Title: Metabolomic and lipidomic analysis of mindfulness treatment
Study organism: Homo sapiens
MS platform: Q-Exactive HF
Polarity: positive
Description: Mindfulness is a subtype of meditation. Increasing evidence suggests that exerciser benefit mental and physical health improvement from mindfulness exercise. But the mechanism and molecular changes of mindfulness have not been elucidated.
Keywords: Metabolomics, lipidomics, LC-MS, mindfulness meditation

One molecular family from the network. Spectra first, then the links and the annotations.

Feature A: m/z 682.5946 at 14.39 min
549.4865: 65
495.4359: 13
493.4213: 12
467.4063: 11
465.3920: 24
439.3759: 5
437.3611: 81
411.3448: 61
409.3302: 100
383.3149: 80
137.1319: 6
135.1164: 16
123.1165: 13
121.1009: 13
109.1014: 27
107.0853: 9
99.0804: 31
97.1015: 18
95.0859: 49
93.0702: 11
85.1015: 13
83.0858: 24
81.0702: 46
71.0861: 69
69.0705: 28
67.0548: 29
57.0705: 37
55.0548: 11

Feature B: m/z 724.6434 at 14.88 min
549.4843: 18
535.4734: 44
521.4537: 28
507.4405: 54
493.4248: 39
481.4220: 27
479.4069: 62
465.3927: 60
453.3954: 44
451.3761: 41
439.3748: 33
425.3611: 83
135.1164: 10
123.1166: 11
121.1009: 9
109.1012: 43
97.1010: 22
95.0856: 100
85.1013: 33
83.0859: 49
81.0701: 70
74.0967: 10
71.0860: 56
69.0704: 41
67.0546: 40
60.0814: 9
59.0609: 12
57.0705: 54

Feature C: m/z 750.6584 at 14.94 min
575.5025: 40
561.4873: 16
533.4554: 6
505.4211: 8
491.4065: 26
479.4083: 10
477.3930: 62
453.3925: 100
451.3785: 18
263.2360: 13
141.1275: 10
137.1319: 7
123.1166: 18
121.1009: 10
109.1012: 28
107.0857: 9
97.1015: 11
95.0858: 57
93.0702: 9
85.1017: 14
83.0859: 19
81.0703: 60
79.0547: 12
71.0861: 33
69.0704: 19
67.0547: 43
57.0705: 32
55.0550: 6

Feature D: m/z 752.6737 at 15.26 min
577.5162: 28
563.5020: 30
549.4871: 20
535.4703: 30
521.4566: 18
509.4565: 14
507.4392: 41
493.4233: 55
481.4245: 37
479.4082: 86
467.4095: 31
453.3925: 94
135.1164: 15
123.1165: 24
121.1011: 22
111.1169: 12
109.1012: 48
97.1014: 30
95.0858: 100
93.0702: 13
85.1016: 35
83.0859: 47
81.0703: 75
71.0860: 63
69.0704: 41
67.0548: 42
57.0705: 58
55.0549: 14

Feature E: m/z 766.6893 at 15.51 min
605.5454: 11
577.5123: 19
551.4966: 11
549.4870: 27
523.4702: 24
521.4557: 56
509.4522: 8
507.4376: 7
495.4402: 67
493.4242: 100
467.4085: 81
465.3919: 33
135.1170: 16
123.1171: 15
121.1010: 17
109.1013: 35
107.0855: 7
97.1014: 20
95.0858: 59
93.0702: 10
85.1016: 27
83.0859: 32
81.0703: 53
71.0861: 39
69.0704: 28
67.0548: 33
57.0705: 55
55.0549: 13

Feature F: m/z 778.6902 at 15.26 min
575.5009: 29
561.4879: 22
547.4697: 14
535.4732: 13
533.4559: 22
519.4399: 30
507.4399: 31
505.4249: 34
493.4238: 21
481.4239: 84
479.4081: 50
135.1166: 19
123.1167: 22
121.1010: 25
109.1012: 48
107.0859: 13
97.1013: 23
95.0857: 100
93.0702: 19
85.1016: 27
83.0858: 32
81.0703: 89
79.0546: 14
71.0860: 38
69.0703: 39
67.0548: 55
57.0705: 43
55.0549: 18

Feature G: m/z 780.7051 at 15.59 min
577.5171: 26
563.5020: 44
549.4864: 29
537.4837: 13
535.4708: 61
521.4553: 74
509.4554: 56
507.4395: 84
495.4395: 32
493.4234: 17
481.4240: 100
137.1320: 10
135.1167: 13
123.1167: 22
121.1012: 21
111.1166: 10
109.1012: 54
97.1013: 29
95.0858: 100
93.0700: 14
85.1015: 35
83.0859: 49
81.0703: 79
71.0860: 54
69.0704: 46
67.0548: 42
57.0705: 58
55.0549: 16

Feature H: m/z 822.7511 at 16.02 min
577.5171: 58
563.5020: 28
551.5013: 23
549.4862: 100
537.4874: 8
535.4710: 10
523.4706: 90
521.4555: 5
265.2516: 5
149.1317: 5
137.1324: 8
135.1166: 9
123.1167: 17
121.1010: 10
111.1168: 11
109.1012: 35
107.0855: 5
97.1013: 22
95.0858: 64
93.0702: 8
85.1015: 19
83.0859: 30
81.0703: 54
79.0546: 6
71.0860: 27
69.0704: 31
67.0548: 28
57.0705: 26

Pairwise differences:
D to G: +28.0314, +C2H4
G to H: +42.0460, +C3H6
B to G: +56.0617, +C4H8
A to G: +98.1105, +C7H14
D to F: +26.0165, +C2H2
C to D: +2.0153, +H2
D to E: +14.0156, +CH2

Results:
G: [M+NH4]+ of TG 45:1, C48H90O6 (rule-based lipid annotation).
D: [M+NH4]+ of TG 43:1, C46H86O6 (rule-based lipid annotation).
H: Level 3: TG 48:1 | C51H96O6 | [M+NH4]+.
B: triacylglycerol; TG 41:1; C44H82O6; [M+NH4]+.
A: Level 3: TG 38:1 | C41H76O6 | [M+NH4]+.
F: Lipid: TG 45:2 (C48H88O6, [M+NH4]+).
C: Assigned ions: 477.3930 C30H53O4+, 453.3925 C28H53O4+. triacylglycerol; TG 43:2; C46H84O6; [M+NH4]+.
E: Level 3: TG 44:1 | C47H88O6 | [M+NH4]+.
